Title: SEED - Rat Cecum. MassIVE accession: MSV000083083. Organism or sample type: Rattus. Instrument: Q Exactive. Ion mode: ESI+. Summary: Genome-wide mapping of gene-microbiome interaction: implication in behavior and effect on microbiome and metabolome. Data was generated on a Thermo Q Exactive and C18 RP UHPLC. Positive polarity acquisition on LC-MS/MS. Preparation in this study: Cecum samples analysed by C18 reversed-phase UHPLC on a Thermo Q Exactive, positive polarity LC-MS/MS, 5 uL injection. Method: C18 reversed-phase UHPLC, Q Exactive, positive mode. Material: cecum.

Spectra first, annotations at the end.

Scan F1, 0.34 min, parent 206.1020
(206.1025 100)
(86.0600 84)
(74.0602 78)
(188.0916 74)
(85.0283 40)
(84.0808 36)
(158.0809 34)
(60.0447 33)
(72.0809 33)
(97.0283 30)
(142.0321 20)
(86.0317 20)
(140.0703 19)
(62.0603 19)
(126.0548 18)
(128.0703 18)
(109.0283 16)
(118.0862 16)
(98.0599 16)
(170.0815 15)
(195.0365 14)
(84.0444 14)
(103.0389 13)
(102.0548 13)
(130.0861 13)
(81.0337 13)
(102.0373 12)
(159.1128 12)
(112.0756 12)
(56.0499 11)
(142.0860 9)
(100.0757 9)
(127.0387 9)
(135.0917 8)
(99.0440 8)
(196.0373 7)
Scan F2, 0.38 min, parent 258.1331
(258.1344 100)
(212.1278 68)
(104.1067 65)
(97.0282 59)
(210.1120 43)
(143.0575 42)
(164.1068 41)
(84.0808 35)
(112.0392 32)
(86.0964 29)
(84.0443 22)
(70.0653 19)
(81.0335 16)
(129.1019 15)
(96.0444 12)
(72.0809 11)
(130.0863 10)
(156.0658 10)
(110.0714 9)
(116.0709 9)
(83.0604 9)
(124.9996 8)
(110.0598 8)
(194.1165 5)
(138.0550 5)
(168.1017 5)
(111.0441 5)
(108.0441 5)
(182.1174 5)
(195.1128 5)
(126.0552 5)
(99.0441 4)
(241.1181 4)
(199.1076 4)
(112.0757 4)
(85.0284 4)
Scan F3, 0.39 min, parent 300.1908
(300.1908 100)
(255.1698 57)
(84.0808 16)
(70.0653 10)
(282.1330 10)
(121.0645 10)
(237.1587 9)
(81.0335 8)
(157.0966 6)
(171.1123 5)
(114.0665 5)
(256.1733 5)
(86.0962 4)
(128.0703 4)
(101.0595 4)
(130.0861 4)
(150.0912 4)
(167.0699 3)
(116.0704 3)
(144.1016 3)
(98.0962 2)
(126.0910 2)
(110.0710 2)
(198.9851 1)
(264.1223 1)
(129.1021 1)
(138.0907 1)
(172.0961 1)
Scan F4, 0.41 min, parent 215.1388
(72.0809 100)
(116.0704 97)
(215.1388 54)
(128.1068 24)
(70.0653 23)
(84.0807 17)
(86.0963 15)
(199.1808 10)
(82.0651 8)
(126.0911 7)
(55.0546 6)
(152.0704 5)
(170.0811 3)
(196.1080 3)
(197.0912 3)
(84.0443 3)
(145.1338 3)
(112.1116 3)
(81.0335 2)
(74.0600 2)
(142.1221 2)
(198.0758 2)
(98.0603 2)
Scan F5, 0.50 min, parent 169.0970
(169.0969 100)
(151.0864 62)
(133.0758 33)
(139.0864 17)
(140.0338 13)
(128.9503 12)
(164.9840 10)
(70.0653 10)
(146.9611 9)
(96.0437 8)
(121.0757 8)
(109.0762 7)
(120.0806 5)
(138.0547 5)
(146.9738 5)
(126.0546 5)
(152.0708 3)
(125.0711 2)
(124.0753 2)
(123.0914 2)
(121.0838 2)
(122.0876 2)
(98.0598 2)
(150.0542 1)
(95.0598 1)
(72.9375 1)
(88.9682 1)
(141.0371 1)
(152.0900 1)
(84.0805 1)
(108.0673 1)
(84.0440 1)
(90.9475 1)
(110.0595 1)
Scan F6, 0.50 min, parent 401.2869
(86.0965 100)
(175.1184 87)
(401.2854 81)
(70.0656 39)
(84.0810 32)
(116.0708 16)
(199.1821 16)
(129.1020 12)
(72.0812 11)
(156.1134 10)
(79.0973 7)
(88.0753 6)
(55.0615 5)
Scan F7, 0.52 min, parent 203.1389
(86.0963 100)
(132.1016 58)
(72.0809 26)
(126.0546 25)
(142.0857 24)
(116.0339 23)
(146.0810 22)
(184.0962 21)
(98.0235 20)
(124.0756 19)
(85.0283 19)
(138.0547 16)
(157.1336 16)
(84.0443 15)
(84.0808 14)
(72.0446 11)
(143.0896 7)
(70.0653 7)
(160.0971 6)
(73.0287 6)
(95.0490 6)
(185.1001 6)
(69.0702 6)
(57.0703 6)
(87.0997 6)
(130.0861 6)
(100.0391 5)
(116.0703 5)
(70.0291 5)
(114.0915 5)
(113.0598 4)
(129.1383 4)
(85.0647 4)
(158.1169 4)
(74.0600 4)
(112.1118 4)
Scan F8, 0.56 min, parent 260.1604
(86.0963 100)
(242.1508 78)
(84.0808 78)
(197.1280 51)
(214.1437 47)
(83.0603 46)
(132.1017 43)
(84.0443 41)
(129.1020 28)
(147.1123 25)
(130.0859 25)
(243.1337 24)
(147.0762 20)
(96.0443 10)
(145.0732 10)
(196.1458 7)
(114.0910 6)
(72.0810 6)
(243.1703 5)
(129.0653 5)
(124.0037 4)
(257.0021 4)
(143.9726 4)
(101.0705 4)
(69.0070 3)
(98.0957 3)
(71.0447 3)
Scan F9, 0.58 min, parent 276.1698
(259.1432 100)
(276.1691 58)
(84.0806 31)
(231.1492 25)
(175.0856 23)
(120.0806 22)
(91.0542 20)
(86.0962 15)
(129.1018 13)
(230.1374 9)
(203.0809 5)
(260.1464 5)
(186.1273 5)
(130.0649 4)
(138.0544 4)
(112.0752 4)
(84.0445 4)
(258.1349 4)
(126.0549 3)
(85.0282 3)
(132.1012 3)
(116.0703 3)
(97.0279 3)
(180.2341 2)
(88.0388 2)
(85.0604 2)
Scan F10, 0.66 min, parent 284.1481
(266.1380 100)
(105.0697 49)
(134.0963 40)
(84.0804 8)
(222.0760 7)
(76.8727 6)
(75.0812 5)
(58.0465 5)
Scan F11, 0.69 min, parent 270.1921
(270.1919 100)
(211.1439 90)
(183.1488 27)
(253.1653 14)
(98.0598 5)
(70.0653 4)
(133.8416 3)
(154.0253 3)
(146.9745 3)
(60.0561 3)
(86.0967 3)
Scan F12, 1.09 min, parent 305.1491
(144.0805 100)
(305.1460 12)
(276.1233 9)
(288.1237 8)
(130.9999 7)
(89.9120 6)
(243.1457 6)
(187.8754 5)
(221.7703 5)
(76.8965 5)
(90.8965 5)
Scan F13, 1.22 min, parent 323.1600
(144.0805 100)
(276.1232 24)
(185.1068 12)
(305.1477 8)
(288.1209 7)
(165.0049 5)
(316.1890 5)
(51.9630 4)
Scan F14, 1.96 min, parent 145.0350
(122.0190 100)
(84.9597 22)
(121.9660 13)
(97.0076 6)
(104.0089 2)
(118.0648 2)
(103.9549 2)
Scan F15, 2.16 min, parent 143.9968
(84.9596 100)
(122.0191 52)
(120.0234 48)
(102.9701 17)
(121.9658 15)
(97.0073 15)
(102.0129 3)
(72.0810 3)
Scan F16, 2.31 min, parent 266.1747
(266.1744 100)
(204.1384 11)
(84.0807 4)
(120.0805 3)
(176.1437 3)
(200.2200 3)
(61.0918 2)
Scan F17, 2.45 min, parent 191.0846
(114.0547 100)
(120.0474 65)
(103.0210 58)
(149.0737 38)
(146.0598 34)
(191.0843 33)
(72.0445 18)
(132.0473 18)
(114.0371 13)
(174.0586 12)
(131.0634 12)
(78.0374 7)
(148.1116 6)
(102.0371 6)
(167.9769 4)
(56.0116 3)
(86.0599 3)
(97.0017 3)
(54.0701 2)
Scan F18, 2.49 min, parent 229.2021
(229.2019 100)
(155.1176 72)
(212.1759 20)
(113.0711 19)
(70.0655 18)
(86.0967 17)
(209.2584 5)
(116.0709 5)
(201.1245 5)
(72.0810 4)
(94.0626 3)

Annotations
F1 (206.1020): The ion is C8H16NO5+. Confidence 0.99.
Assigned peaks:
- 56.0499 C3H6N+
- 60.0447 C2H6NO+
- 62.0603 C2H8NO+
- 72.0809 C4H10N+
- 74.0602 C3H8NO+
- 81.0337 C5H5O+
- 84.0444 C4H6NO+
- 84.0808 C5H10N+
- 85.0283 C4H5O2+
- 86.0600 C4H8NO+
- 97.0283 C5H5O2+
- 98.0599 C5H8NO+
- 99.0440 C5H7O2+
- 100.0757 C5H10NO+
- 102.0548 C4H8NO2+
- 103.0389 C4H7O3+
- 109.0283 C6H5O2+ (C2H11NO3 lost)
- 112.0756 C6H10NO+ (C2H6O4 lost)
- 118.0862 C5H12NO2+ (C3H4O3 lost)
- 126.0548 C6H8NO2+ (C2H8O3 lost)
- 127.0387 C6H7O3+ (C2H9NO2 lost)
- 128.0703 C6H10NO2+ (C2H6O3 lost)
- 130.0861 C6H12NO2+ (C2H4O3 lost)
- 140.0703 C7H10NO2+ (CH6O3 lost)
- 142.0860 C7H12NO2+ (CH2O2 + H2O lost)
- 158.0809 C7H12NO3+ (CH4O2 lost)
- 170.0815 C8H12NO3+ (2 H2O lost)
- 188.0916 C8H14NO4+ (H2O lost)
- 206.1025 precursor
F2 (258.1331): The ion is C12H20NO5+. Likely class: Carboxylic acids and derivatives. Confidence 0.99.
Assigned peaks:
- 70.0653 C4H8N+
- 72.0809 C4H10N+
- 81.0335 C5H5O+
- 84.0443 C4H6NO+
- 84.0808 C5H10N+
- 85.0284 C4H5O2+
- 86.0964 C5H12N+
- 96.0444 C5H6NO+
- 97.0282 C5H5O2+
- 99.0441 C5H7O2+
- 104.1067 C5H14NO+
- 108.0441 C6H6NO+
- 110.0598 C6H8NO+
- 111.0441 C6H7O2+
- 112.0392 C5H6NO2+
- 112.0757 C6H10NO+
- 116.0709 C5H10NO2+
- 126.0552 C6H8NO2+
- 130.0863 C6H12NO2+
- 138.0550 C7H8NO2+
- 156.0658 C7H10NO3+
- 164.1068 C10H14NO+ (C2H6O4 lost)
- 168.1017 C9H14NO2+ (C3H6O3 lost)
- 182.1174 C10H16NO2+ (C2H4O3 lost)
- 194.1165 C11H16NO2+ (CH2O2 + H2O lost)
- 210.1120 C11H16NO3+ (CH4O2 lost)
- 212.1278 C11H18NO3+ (CH2O2 lost)
- 258.1344 precursor
F3 (300.1908): Ion formula probably C14H26N3O4+. Another ion of the same compound would help confirm this.
Assigned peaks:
- 70.0653 C4H8N+
- 81.0335 C5H5O+
- 84.0808 C5H10N+
- 86.0962 C5H12N+
- 101.0595 C5H9O2+
- 114.0665 C4H8N3O+
- 116.0704 C5H10NO2+
- 121.0645 C8H9O+
- 128.0703 C6H10NO2+
- 130.0861 C6H12NO2+
- 144.1016 C7H14NO2+
- 150.0912 C9H12NO+
- 157.0966 C7H13N2O2+
- 167.0699 C9H11O3+
- 171.1123 C8H15N2O2+
- 237.1587 C13H21N2O2+ (CH5NO2 lost)
- 255.1698 C13H23N2O3+ (CH3NO lost)
- 300.1908 precursor
F4 (215.1388): Tentative: Valylproline (C10H18N2O3, [M+H]+), CC(C)C(N)C(=O)N1CCCC1C(=O)O, or a close isomer. (Organic acids and derivatives / Carboxylic acids and derivatives).
Assigned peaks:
- 55.0546 C4H7+
- 70.0653 C4H8N+
- 72.0809 C4H10N+
- 74.0600 C3H8NO+
- 84.0443 C4H6NO+
- 84.0807 C5H10N+
- 86.0963 C5H12N+
- 116.0704 C5H10NO2+ (C5H9NO lost)
- 152.0704 C8H10NO2+ (C2H9NO lost)
- 170.0811 C8H12NO3+ (C2H7N lost)
- 215.1388 precursor
F5 (169.0970): The ion is C8H13N2O2+.
Assigned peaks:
- 70.0653 C4H8N+ (C4H5NO2 lost)
- 96.0437 C5H6NO+ (C3H7NO lost)
- 109.0762 C6H9N2+ (C2H4O2 lost)
- 121.0757 C7H9N2+ (CH4O2 lost)
- 126.0546 C6H8NO2+ (C2H5N lost)
- 133.0758 C8H9N2+ (2 H2O lost)
- 138.0547 C7H8NO2+ (CH5N lost)
- 139.0864 C7H11N2O+ (CH2O lost)
- 151.0864 C8H11N2O+ (H2O lost)
- 152.0708 C8H10NO2+ (NH3 lost)
- 169.0969 precursor
F6 (401.2869): C18H36N6O4, [M+H]+: leucylisoleucylarginine or an isomer (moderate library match). CCC(C)C(NC(=O)C(N)CC(C)C)C(=O)NC(CCCN=C(N)N)C(=O)O Ambiguous: leucylleucylarginine (CC(C)CC(N)C(=O)NC(CC(C)C)C(=O)NC(CCCN=C(N)N)C(=O)O) fits too. Compound class: Organic Polymers / Polypeptides.
Assigned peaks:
- 70.0656 C4H8N+
- 72.0812 C4H10N+
- 84.0810 C5H10N+
- 86.0965 C5H12N+
- 116.0708 C5H10NO2+
- 129.1020 C6H13N2O+
- 156.1134 C7H14N3O+
- 175.1184 C6H15N4O2+
- 401.2854 precursor
F7 (203.1389): Likely formula C9H18N2O3 ([M+H]+, ion C9H19N2O3+).
Chance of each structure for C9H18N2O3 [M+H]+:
- Ala-Leu, CC(C)CC(NC(=O)C(C)N)C(=O)O: 0.20
- Ala-Ile, CCC(C)C(NC(=O)C(C)N)C(=O)O: 0.05
- 2-(3-aminopropanoylamino)-3-methylpentanoic acid, CCC(C)C(NC(=O)CCN)C(=O)O: 0.05
- none of these: 0.70
Assigned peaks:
- 57.0703 C4H9+
- 69.0702 C5H9+
- 70.0291 C3H4NO+
- 70.0653 C4H8N+
- 72.0446 C3H6NO+
- 72.0809 C4H10N+
- 73.0287 C3H5O2+
- 74.0600 C3H8NO+
- 84.0443 C4H6NO+
- 84.0808 C5H10N+
- 85.0283 C4H5O2+
- 85.0647 C5H9O+
- 86.0963 C5H12N+
- 95.0490 C6H7O+
- 98.0235 C4H4NO2+
- 100.0391 C4H6NO2+
- 112.1118 C7H14N+ (C2H5NO3 lost)
- 113.0598 C6H9O2+ (C3H10N2O lost)
- 114.0915 C6H12NO+ (C3H7NO2 lost)
- 116.0339 C4H6NO3+ (C5H13N lost)
- 116.0703 C5H10NO2+ (C4H9NO lost)
- 124.0756 C7H10NO+ (C2H9NO2 lost)
- 126.0546 C6H8NO2+ (C3H11NO lost)
- 129.1383 C7H17N2+ (C2H2O3 lost)
- 130.0861 C6H12NO2+ (C3H7NO lost)
- 132.1016 C6H14NO2+ (C3H5NO lost)
- 142.0857 C7H12NO2+ (C2H7NO lost)
- 146.0810 C6H12NO3+ (C3H7N lost)
- 157.1336 C8H17N2O+ (CH2O2 lost)
- 158.1169 C8H16NO2+ (CH3NO lost)
- 160.0971 C7H14NO3+ (C2H5N lost)
F8 (260.1604): Likely formula C11H21N3O4 ([M+H]+, ion C11H22N3O4+). Likely class: Carboxylic acids and derivatives. Confidence 0.99.
Assigned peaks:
- 72.0810 C4H10N+
- 83.0603 C4H7N2+
- 84.0443 C4H6NO+
- 84.0808 C5H10N+
- 86.0963 C5H12N+
- 96.0443 C5H6NO+
- 101.0705 C4H9N2O+
- 114.0910 C6H12NO+
- 129.0653 C5H9N2O2+
- 129.1020 C6H13N2O+
- 130.0859 C6H12NO2+
- 132.1017 C6H14NO2+
- 147.0762 C5H11N2O3+
- 147.1123 C6H15N2O2+
- 197.1280 C10H17N2O2+ (CH5NO2 lost)
- 243.1337 C11H19N2O4+ (NH3 lost)
F9 (276.1698): The ion is C15H22N3O2+. Likely class: Carboxylic acids and derivatives.
Chance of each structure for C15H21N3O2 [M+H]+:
- 3-(4-aminobutyl)-6-benzylpiperazine-2,5-dione, NCCCCC1NC(=O)C(Cc2ccccc2)NC1=O: 0.41
- none of these: 0.59
Assigned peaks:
- 84.0806 C5H10N+
- 86.0962 C5H12N+
- 91.0542 C7H7+
- 120.0806 C8H10N+
- 129.1018 C6H13N2O+
- 130.0649 C9H8N+
- 138.0544 C7H8NO2+
- 175.0856 C10H11N2O+
- 186.1273 C13H16N+ (C2H6N2O2 lost)
- 203.0809 C11H11N2O2+ (C4H11N lost)
- 231.1492 C14H19N2O+ (CH3NO lost)
- 259.1432 C15H19N2O2+ (NH3 lost)
- 276.1691 precursor
F10 (284.1481): Likely formula C14H21NO5 ([M+H]+, ion C14H22NO5+). Confidence 0.95.
Chance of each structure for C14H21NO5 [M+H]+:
- 3,4,5,6-tetrahydroxy-2-(2-phenylethylamino)hexanal, O=CC(NCCc1ccccc1)C(O)C(O)C(O)CO: 0.14
- OCC1OC(O)(CNCCc2ccccc2)C(O)C1O (in silico): 0.05
- OC1COC(O)(CNCCc2ccccc2)C(O)C1O (in silico): 0.05
- OCC1(O)OC(CNCCc2ccccc2)C(O)C1O: 0.03
- none of these: 0.73
Assigned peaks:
- 75.0812 C4H11O+
- 84.0804 C5H10N+
- 105.0697 C8H9+
- 134.0963 C9H12N+
- 222.0760 C11H12NO4+ (C3H10O lost)
- 266.1380 C14H20NO4+ (H2O lost)
F11 (270.1921): Likely formula C12H23N5O2 ([M+H]+, ion C12H24N5O2+). Likely class: Carboxylic acids and derivatives.
Chance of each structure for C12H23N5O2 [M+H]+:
- cyclo(L-Leu-Arg), CC(C)CC1NC(=O)C(CCCNC(=N)N)NC1=O: 0.44
- CCC(C)C1NC(=O)C(CCCNC(=N)N)NC1=O (in silico): 0.07
- none of these: 0.49
Assigned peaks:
- 70.0653 C4H8N+
- 98.0598 C5H8NO+
- 183.1488 C10H19N2O+ (C2H5N3O lost)
- 211.1439 C11H19N2O2+ (CH5N3 lost)
- 253.1653 C12H21N4O2+ (NH3 lost)
- 270.1919 precursor
F12 (305.1491): The ion is C16H21N2O4+.
Chance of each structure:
- NCCc1cn(C2OC(CO)C(O)C(O)C2O)c2ccccc12 as [M+H-H2O]+: 0.21
- OCC1OC(n2c3c(c4ccccc42)CCNC3)C(O)C1O as [M+H]+ (in silico): 0.09
- none of these: 0.70
Assigned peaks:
- 144.0805 C10H10N+
- 276.1233 C15H18NO4+ (CH3N lost)
- 288.1237 C16H18NO4+ (NH3 lost)
- 305.1460 precursor
F13 (323.1600): Likely formula C16H22N2O5 ([M+H]+, ion C16H23N2O5+).
Chance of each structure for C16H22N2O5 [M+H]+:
- OCC1OC(O)C(NCCc2c[nH]c3ccccc23)C(O)C1O (in silico): 0.07
- NCCc1cn(C2OC(CO)C(O)C(O)C2O)c2ccccc12: 0.06
- OCC1OC(NCCc2c[nH]c3ccccc23)C(O)C(O)C1O (in silico): 0.03
- none of these: 0.84
Assigned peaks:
- 144.0805 C10H10N+
- 185.1068 C12H13N2+
- 276.1232 C15H18NO4+ (CH5NO lost)
F14 (145.0350): No annotation.
F15 (143.9968): Unassigned.
F16 (266.1747): The ion is C15H24NO3+.
Assigned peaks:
- 84.0807 C5H10N+
- 120.0805 C8H10N+
- 176.1437 C12H18N+ (C3H6O3 lost)
- 204.1384 C13H18NO+ (C2H6O2 lost)
- 266.1744 precursor
F17 (191.0846): Likely formula C7H14N2O2S ([M+H]+, ion C7H15N2O2S+). Likely class: Carboxylic acids and derivatives. Confidence 0.82.
Chance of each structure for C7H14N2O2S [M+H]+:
- S-[2-(3-aminopropanoylamino)ethyl] ethanethioate, CC(=O)SCCNC(=O)CCN: 0.24
- 3-acetamido-N-(2-sulfanylethyl)propanamide, CC(=O)NCCC(=O)NCCS: 0.05
- CC(=O)NCCC(=O)SCCN (in silico): 0.04
- none of these: 0.67
Assigned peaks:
- 72.0445 C3H6NO+
- 78.0374 C2H8NS+
- 102.0371 C4H8NS+ (C3H7NO2 lost)
- 103.0210 C4H7OS+ (C3H8N2O lost)
- 114.0371 C5H8NS+ (C2H7NO2 lost)
- 114.0547 C5H8NO2+ (C2H7NS lost)
- 120.0474 C4H10NOS+ (C3H5NO lost)
- 131.0634 C5H11N2S+ (C2H4O2 lost)
- 132.0473 C5H10NOS+ (C2H5NO lost)
- 149.0737 C5H13N2OS+ (C2H2O lost)
- 174.0586 C7H12NO2S+ (NH3 lost)
- 191.0843 precursor
F18 (229.2021): Likely formula C11H24N4O ([M+H]+, ion C11H25N4O+).
Chance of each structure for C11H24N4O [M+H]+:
- NCCCNCCCCN1CCCNC1=O (in silico): 0.15
- N-(3-aminopropyl)-N'-(3-isocyanatopropyl)butane-1,4-diamine, NCCCNCCCCNCCCN=C=O: 0.03
- none of these: 0.82
Assigned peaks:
- 70.0655 C4H8N+
- 72.0810 C4H10N+
- 86.0967 C5H12N+
- 113.0711 C5H9N2O+
- 155.1176 C8H15N2O+ (C3H10N2 lost)
- 212.1759 C11H22N3O+ (NH3 lost)
- 229.2019 precursor
